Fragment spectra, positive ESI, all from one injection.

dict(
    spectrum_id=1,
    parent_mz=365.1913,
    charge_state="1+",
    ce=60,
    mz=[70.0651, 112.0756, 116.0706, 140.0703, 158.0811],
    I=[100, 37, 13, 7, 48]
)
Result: Tentative composition C15H29N2O8+. Elutes at 157 s.
Peaks:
- 70.0651: C4H8N+
- 112.0756: C6H10NO+
- 116.0706: C5H10NO2+
- 140.0703: C7H10NO2+
- 158.0811: C7H12NO3+

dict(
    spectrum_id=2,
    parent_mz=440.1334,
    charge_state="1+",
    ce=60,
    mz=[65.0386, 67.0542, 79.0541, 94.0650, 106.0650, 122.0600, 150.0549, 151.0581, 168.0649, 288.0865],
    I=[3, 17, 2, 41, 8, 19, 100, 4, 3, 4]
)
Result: The ion is best explained as C23H22NO8+. Elutes at 158 s.
Peaks:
- 67.0542: C5H7+
- 94.0650: C6H8N+
- 106.0650: C7H8N+
- 122.0600: C7H8NO+
- 150.0549: C8H8NO2+

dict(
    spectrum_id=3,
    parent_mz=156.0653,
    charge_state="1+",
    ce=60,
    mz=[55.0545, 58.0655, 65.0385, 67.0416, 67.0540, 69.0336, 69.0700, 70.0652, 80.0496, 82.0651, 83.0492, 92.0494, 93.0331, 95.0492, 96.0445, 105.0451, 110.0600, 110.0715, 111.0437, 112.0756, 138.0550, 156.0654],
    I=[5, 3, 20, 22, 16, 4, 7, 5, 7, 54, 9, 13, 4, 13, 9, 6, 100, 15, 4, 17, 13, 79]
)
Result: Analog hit: ACPD | NC1(C(=O)O)CCC(C(=O)O)C1 | [M+H]+ | delta -18.0106 | -H2O. Ion formula C7H10NO3+. The link is tentative. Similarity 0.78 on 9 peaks. Elutes at 159 s.
Peaks:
- 55.0545: C4H7+
- 65.0385: C5H5+
- 67.0540: C5H7+
- 80.0496: C5H6N+
- 82.0651: C5H8N+
- 83.0492: C5H7O+
- 92.0494: C6H6N+
- 110.0600: C6H8NO+
- 138.0550: C7H8NO2+
- 156.0654: C7H10NO3+ precursor

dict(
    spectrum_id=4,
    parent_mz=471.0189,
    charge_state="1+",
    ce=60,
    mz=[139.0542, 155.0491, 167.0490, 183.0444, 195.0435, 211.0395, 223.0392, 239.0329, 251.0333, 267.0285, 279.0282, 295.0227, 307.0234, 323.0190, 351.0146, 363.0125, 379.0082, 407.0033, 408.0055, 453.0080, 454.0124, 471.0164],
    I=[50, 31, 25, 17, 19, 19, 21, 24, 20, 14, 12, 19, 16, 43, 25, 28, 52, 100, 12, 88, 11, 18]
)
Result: Likely formula C21H10O13 ([M+H]+, ion C21H11O13+). Elutes at 160 s.
Ranked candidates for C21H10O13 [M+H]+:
- Flavogallonic acid, O=C(O)c1cc(O)c(O)c(O)c1-c1c(O)c(O)c2oc(=O)c3cc(O)c(O)c4oc(=O)c1c2c43 0.37
- O=C(O)c1c2c(cc3oc(=O)c4c(O)c(O)c(O)c(O)c4c13)oc(=O)c1cc(O)c(O)c(O)c12 (in silico) 0.03
- something else 0.60
Peaks:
- 195.0435: C13H7O2+
- 211.0395: C13H7O3+
- 471.0164: C21H11O13+ precursor

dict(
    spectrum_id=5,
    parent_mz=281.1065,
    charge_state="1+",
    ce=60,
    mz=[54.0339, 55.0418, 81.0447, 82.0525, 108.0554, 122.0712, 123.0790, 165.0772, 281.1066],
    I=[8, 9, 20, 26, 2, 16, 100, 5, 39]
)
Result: Likely formula C12H16N4O2S ([M+H]+, ion C12H17N4O2S+). Elutes at 162 s.
Ranked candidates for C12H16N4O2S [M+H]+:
- Cc1ncc(Cn2c(C)c(CCO)sc2=O)c(N)n1 0.50
- something else 0.50
Peaks:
- 54.0339: C3H4N+
- 81.0447: C4H5N2+
- 122.0712: C6H8N3+
- 123.0790: C6H9N3+•
- 165.0772: C7H9N4O+
- 281.1066: C12H17N4O2S+ precursor

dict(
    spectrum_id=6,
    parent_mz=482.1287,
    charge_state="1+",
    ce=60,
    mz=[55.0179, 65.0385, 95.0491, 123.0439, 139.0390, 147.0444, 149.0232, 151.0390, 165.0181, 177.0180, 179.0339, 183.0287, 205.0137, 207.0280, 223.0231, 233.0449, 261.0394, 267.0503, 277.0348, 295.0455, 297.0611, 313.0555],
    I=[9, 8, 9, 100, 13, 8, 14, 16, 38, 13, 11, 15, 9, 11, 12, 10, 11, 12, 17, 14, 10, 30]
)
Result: Likely formula C21H20O12 ([M+NH4]+, ion C21H24NO12+). Elutes at 165 s.
Peaks:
- 55.0179: C3H3O+
- 65.0385: C5H5+
- 95.0491: C6H7O+
- 123.0439: C7H7O2+
- 139.0390: C7H7O3+
- 147.0444: C9H7O2+
- 149.0232: C8H5O3+
- 151.0390: C8H7O3+
- 165.0181: C8H5O4+
- 177.0180: C9H5O4+
- 179.0339: C9H7O4+
- 183.0287: C8H7O5+
- 207.0280: C10H7O5+
- 223.0231: C10H7O6+
- 233.0449: C12H9O5+
- 261.0394: C13H9O6+
- 267.0503: C12H11O7+
- 277.0348: C13H9O7+
- 295.0455: C13H11O8+
- 297.0611: C13H13O8+
- 313.0555: C13H13O9+

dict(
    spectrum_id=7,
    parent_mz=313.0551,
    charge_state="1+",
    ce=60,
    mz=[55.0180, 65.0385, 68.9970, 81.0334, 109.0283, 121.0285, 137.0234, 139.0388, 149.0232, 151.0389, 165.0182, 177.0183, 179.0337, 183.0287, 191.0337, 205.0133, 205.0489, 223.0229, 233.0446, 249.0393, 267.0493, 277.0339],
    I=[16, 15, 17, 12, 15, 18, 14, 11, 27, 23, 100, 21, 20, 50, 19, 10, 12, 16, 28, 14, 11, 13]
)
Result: The ion is C13H13O9+. Elutes at 165 s.
Peaks:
- 55.0180: C3H3O+
- 65.0385: C5H5+
- 68.9970: C3HO2+
- 81.0334: C5H5O+
- 109.0283: C6H5O2+
- 121.0285: C7H5O2+
- 137.0234: C7H5O3+
- 139.0388: C7H7O3+
- 149.0232: C8H5O3+
- 151.0389: C8H7O3+
- 165.0182: C8H5O4+
- 177.0183: C9H5O4+
- 179.0337: C9H7O4+
- 183.0287: C8H7O5+
- 191.0337: C10H7O4+
- 205.0489: C11H9O4+
- 223.0229: C10H7O6+
- 233.0446: C12H9O5+
- 249.0393: C12H9O6+
- 267.0493: C12H11O7+
- 277.0339: C13H9O7+

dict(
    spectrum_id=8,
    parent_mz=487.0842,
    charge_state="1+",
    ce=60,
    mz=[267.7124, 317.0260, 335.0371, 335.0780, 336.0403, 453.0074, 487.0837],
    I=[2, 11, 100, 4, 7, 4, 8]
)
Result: The ion is C21H20NaO12+. Elutes at 166 s.
Peaks:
- 317.0260: C13H10NaO8+
- 335.0371: C13H12NaO9+
- 487.0837: C21H20NaO12+ precursor

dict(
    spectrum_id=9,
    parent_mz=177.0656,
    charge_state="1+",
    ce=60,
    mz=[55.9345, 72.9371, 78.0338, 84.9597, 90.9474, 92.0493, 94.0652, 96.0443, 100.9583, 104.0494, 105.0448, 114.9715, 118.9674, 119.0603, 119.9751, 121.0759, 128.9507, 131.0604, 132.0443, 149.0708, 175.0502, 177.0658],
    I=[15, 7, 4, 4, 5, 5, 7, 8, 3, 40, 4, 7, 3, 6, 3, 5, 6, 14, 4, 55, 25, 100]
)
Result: The ion is C9H9N2O2+. Elutes at 166 s.
Ranked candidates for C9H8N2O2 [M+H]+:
- 3-hydroxy-5-(1H-pyrrol-2-yl)-1H-pyrrole-2-carbaldehyde, O=Cc1[nH]c(-c2ccc[nH]2)cc1O 0.17
- something else 0.83
Peaks:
- 78.0338: C5H4N+
- 92.0493: C6H6N+
- 94.0652: C6H8N+
- 96.0443: C5H6NO+
- 104.0494: C7H6N+
- 105.0448: C6H5N2+
- 119.0603: C7H7N2+
- 121.0759: C7H9N2+
- 131.0604: C8H7N2+
- 132.0443: C8H6NO+
- 149.0708: C8H9N2O+
- 177.0658: C9H9N2O2+ precursor

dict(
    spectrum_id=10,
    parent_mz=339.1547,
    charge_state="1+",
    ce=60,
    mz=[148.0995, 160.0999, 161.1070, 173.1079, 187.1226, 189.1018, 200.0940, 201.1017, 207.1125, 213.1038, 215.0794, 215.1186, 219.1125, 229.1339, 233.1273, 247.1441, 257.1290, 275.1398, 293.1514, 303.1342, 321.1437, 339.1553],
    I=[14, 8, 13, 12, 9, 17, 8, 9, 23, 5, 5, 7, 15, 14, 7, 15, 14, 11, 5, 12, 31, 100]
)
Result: Tentative composition C16H23N2O6+. Elutes at 167 s.
Peaks:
- 148.0995: C9H12N2+•
- 160.0999: C10H12N2+•
- 161.1070: C10H13N2+
- 173.1079: C11H13N2+
- 187.1226: C12H15N2+
- 189.1018: C11H13N2O+
- 200.0940: C12H12N2O+•
- 201.1017: C12H13N2O+
- 207.1125: C11H15N2O2+
- 215.0794: C9H13NO5+•
- 215.1186: C13H15N2O+
- 219.1125: C12H15N2O2+
- 229.1339: C14H17N2O+
- 233.1273: C13H17N2O2+
- 247.1441: C14H19N2O2+
- 257.1290: C15H17N2O2+
- 303.1342: C16H19N2O4+
- 321.1437: C16H21N2O5+
- 339.1553: C16H23N2O6+ precursor

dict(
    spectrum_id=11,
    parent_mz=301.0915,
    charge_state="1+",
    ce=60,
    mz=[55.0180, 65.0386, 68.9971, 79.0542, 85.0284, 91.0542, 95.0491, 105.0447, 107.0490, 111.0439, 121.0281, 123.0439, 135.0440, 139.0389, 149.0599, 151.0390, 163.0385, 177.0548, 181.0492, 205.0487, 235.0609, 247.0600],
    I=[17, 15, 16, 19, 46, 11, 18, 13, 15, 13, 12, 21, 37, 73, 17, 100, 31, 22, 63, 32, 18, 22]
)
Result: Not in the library, but it fragments like 2-(hydroxymethyl)-6-(3-hydroxy-5-methylphenoxy)oxane-3,4,5-triol (Cc1cc(O)cc(OC2OC(CO)C(O)C(O)C2O)c1) offset by +13.9793 = +O -H2. Likely C13H16O8, observed as [M+H]+. Treat the relationship as a lead only. Elutes at 167 s.
Peaks:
- 79.0542: C6H7+
- 85.0284: C4H5O2+
- 91.0542: C7H7+
- 95.0491: C6H7O+
- 107.0490: C7H7O+
- 121.0281: C7H5O2+
- 123.0439: C7H7O2+
- 135.0440: C8H7O2+
- 139.0389: C7H7O3+
- 149.0599: C9H9O2+
- 151.0390: C8H7O3+
- 163.0385: C9H7O3+
- 177.0548: C10H9O3+
- 181.0492: C9H9O4+
- 205.0487: C11H9O4+
- 247.0600: C13H11O5+

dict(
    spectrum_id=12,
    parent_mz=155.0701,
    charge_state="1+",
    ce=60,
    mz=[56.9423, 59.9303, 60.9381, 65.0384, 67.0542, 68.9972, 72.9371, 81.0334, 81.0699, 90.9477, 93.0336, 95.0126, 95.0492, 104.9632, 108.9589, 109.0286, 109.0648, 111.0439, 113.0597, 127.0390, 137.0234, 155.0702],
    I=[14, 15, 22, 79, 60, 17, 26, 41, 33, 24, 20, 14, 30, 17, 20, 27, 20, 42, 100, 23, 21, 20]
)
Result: Likely formula C8H10O3 ([M+H]+, ion C8H11O3+). Elutes at 168 s.
Peaks:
- 65.0384: C5H5+
- 67.0542: C5H7+
- 68.9972: C3HO2+
- 81.0334: C5H5O+
- 81.0699: C6H9+
- 93.0336: C6H5O+
- 95.0126: C5H3O2+
- 95.0492: C6H7O+
- 109.0286: C6H5O2+
- 109.0648: C7H9O+
- 111.0439: C6H7O2+
- 113.0597: C6H9O2+
- 127.0390: C6H7O3+
- 155.0702: C8H11O3+ precursor

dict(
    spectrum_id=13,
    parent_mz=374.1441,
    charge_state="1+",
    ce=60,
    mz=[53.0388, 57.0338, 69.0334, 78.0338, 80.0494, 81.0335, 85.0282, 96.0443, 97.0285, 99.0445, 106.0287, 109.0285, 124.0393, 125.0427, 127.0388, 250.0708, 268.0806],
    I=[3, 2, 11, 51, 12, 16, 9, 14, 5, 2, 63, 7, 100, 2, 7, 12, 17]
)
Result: The ion is C16H24NO9+. Elutes at 171 s.
Peaks:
- 69.0334: C4H5O+
- 78.0338: C5H4N+
- 80.0494: C5H6N+
- 81.0335: C5H5O+
- 85.0282: C4H5O2+
- 96.0443: C5H6NO+
- 97.0285: C5H5O2+
- 106.0287: C6H4NO+
- 109.0285: C6H5O2+
- 124.0393: C6H6NO2+
- 127.0388: C6H7O3+
- 268.0806: C12H14NO6+

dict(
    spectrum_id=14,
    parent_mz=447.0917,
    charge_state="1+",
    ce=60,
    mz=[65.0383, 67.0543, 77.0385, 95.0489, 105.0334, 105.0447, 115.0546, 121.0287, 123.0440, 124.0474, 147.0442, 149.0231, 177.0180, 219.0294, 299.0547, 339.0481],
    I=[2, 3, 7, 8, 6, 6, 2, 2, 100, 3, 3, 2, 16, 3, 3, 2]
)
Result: The ion is C21H19O11+. Elutes at 171 s.
Peaks:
- 77.0385: C6H5+
- 95.0489: C6H7O+
- 105.0334: C7H5O+
- 123.0440: C7H7O2+
- 177.0180: C9H5O4+

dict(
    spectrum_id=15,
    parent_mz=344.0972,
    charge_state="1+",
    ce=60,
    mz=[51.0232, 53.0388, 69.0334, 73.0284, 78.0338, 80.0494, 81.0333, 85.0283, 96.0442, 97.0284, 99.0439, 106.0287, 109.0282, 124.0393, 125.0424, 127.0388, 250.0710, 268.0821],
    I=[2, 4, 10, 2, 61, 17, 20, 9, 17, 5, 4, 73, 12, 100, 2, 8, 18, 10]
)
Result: The ion is C14H18NO9+. Elutes at 172 s.
Peaks:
- 69.0334: C4H5O+
- 78.0338: C5H4N+
- 80.0494: C5H6N+
- 81.0333: C5H5O+
- 85.0283: C4H5O2+
- 96.0442: C5H6NO+
- 97.0284: C5H5O2+
- 99.0439: C5H7O2+
- 106.0287: C6H4NO+
- 109.0282: C6H5O2+
- 124.0393: C6H6NO2+
- 127.0388: C6H7O3+
- 250.0710: C12H12NO5+
- 268.0821: C12H14NO6+

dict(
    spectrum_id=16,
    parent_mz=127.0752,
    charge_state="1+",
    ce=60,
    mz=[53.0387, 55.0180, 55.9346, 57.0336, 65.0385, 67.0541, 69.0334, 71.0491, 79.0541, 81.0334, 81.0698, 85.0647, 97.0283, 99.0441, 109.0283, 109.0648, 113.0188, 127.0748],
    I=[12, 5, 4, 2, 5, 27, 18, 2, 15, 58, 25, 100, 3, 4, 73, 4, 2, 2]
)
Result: The ion is C7H11O2+. Elutes at 172 s.
Peaks:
- 53.0387: C4H5+
- 55.0180: C3H3O+
- 65.0385: C5H5+
- 67.0541: C5H7+
- 69.0334: C4H5O+
- 79.0541: C6H7+
- 81.0334: C5H5O+
- 81.0698: C6H9+
- 85.0647: C5H9O+
- 127.0748: C7H11O2+ precursor

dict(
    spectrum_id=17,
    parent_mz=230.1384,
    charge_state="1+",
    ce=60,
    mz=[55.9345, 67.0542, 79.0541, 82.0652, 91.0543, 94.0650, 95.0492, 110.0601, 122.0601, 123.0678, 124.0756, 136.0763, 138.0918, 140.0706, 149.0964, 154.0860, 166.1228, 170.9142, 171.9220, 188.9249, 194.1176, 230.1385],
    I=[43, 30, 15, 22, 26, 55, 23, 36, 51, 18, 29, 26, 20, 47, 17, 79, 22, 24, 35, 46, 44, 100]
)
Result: The ion is C11H20NO4+. Elutes at 176 s.
Peaks:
- 67.0542: C5H7+
- 79.0541: C6H7+
- 82.0652: C5H8N+
- 91.0543: C7H7+
- 94.0650: C6H8N+
- 95.0492: C6H7O+
- 110.0601: C6H8NO+
- 122.0601: C7H8NO+
- 123.0678: C7H9NO+•
- 124.0756: C7H10NO+
- 136.0763: C8H10NO+
- 138.0918: C8H12NO+
- 140.0706: C7H10NO2+
- 149.0964: C10H13O+
- 154.0860: C8H12NO2+
- 166.1228: C10H16NO+
- 194.1176: C11H16NO2+
- 230.1385: C11H20NO4+ precursor

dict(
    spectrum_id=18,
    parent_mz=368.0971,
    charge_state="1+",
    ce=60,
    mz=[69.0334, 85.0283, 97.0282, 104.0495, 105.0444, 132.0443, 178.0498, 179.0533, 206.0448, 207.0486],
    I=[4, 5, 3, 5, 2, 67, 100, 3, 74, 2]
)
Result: The ion is C16H18NO9+. Elutes at 176 s.
Peaks:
- 85.0283: C4H5O2+
- 104.0495: C7H6N+
- 132.0443: C8H6NO+
- 178.0498: C9H8NO3+
- 206.0448: C10H8NO4+

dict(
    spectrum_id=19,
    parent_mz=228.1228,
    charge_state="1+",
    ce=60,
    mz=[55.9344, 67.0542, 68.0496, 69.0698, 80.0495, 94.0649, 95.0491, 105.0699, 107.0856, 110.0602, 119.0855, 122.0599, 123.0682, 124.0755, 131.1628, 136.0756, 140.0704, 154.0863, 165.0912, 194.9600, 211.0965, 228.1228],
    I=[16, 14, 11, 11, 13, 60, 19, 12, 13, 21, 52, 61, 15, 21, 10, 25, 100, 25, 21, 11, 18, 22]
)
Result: The ion is C11H18NO4+. Elutes at 177 s.
Peaks:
- 67.0542: C5H7+
- 68.0496: C4H6N+
- 69.0698: C5H9+
- 80.0495: C5H6N+
- 94.0649: C6H8N+
- 95.0491: C6H7O+
- 105.0699: C8H9+
- 107.0856: C8H11+
- 110.0602: C6H8NO+
- 119.0855: C9H11+
- 122.0599: C7H8NO+
- 123.0682: C7H9NO+•
- 124.0755: C7H10NO+
- 136.0756: C8H10NO+
- 140.0704: C7H10NO2+
- 154.0863: C8H12NO2+
- 165.0912: C10H13O2+
- 211.0965: C11H15O4+
- 228.1228: C11H18NO4+ precursor

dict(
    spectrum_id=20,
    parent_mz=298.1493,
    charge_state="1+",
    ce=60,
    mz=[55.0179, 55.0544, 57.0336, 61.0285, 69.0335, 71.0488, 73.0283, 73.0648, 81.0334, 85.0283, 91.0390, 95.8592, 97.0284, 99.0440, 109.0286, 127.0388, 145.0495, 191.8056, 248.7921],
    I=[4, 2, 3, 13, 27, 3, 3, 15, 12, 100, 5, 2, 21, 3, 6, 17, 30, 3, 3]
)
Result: The ion is C11H24NO8+. Class: Fatty Acyls. Elutes at 177 s.
Peaks:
- 55.0179: C3H3O+
- 61.0285: C2H5O2+
- 69.0335: C4H5O+
- 73.0648: C4H9O+
- 81.0334: C5H5O+
- 85.0283: C4H5O2+
- 91.0390: C3H7O3+
- 97.0284: C5H5O2+
- 109.0286: C6H5O2+
- 127.0388: C6H7O3+
- 145.0495: C6H9O4+

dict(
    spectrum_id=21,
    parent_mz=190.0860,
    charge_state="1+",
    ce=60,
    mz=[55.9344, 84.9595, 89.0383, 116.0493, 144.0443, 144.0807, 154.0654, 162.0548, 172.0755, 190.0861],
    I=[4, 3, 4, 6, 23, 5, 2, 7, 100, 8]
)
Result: Likely formula C11H11NO2 ([M+H]+, ion C11H12NO2+). Elutes at 178 s.
Peaks:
- 89.0383: C7H5+
- 116.0493: C8H6N+
- 144.0443: C9H6NO+
- 144.0807: C10H10N+
- 162.0548: C9H8NO2+
- 172.0755: C11H10NO+
- 190.0861: C11H12NO2+ precursor

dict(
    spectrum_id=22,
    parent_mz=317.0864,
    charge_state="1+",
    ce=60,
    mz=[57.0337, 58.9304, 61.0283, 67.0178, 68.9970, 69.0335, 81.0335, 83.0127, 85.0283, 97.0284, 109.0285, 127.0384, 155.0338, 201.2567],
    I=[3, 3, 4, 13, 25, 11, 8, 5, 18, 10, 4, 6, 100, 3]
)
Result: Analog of 2-methyl-3-[(2S,3R,4S,5S,6R)-3,4,5-trihydroxy-6-(hydroxymethyl)oxan-2-yl]oxypyran-4-one (Cc1occc(=O)c1OC1OC(CO)C(O)C(O)C1O); mass difference +27.9949, +CO. Likely C13H16O9, observed as [M+H]+. The link is tentative. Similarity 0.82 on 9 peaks. Elutes at 178 s.
Peaks:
- 57.0337: C3H5O+
- 61.0283: C2H5O2+
- 69.0335: C4H5O+
- 81.0335: C5H5O+
- 83.0127: C4H3O2+
- 85.0283: C4H5O2+
- 97.0284: C5H5O2+
- 109.0285: C6H5O2+
- 127.0384: C6H7O3+
- 155.0338: C7H7O4+

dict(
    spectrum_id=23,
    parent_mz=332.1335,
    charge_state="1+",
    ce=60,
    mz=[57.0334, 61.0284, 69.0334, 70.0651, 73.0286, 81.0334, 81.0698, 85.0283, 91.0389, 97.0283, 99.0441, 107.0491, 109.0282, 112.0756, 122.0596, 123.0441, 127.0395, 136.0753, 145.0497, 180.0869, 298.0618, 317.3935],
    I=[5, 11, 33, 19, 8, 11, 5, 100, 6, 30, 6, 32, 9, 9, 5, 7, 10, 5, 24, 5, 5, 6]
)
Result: The ion is C14H22NO8+. Elutes at 180 s.
Peaks:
- 57.0334: C3H5O+
- 61.0284: C2H5O2+
- 69.0334: C4H5O+
- 73.0286: C3H5O2+
- 81.0334: C5H5O+
- 81.0698: C6H9+
- 85.0283: C4H5O2+
- 91.0389: C3H7O3+
- 97.0283: C5H5O2+
- 99.0441: C5H7O2+
- 107.0491: C7H7O+
- 109.0282: C6H5O2+
- 123.0441: C7H7O2+
- 127.0395: C6H7O3+
- 145.0497: C6H9O4+
- 180.0869: C6H14NO5+

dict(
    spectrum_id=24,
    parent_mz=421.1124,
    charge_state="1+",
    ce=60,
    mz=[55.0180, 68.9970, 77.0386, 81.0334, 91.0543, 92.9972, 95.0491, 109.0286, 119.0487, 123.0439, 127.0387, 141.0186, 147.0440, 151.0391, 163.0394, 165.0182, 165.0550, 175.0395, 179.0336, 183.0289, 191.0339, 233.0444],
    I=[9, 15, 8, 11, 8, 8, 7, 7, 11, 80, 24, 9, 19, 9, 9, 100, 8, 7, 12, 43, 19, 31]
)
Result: Likely formula C20H20O10 ([M+H]+, ion C20H21O10+). Elutes at 180 s.
Peaks:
- 55.0180: C3H3O+
- 68.9970: C3HO2+
- 77.0386: C6H5+
- 81.0334: C5H5O+
- 91.0543: C7H7+
- 95.0491: C6H7O+
- 109.0286: C6H5O2+
- 119.0487: C8H7O+
- 123.0439: C7H7O2+
- 127.0387: C6H7O3+
- 141.0186: C6H5O4+
- 147.0440: C9H7O2+
- 151.0391: C8H7O3+
- 163.0394: C9H7O3+
- 165.0182: C8H5O4+
- 165.0550: C9H9O3+
- 175.0395: C10H7O3+
- 179.0336: C9H7O4+
- 183.0289: C8H7O5+
- 191.0339: C10H7O4+
- 233.0444: C12H9O5+

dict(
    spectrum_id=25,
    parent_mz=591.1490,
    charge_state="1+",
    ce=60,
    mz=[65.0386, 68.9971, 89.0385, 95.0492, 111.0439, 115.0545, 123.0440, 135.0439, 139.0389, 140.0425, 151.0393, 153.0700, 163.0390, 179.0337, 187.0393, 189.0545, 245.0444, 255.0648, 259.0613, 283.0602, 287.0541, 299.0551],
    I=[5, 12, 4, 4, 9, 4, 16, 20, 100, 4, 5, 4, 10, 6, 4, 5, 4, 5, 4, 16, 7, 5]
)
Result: The ion is C31H27O12+. Elutes at 181 s.
Peaks:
- 65.0386: C5H5+
- 68.9971: C3HO2+
- 89.0385: C7H5+
- 111.0439: C6H7O2+
- 115.0545: C9H7+
- 123.0440: C7H7O2+
- 135.0439: C8H7O2+
- 139.0389: C7H7O3+
- 151.0393: C8H7O3+
- 153.0700: C12H9+
- 163.0390: C9H7O3+
- 179.0337: C9H7O4+
- 187.0393: C11H7O3+
- 189.0545: C11H9O3+
- 245.0444: C13H9O5+
- 255.0648: C15H11O4+
- 283.0602: C16H11O5+
- 287.0541: C15H11O6+
- 299.0551: C16H11O6+

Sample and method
Sample origin: Quercus ilex
Mass spectrometer: Thermo Q Exactive Orbitrap
Treatment: control (watered, not inoculated)
Method: positive mode
Material: leaf
Time: day 12
This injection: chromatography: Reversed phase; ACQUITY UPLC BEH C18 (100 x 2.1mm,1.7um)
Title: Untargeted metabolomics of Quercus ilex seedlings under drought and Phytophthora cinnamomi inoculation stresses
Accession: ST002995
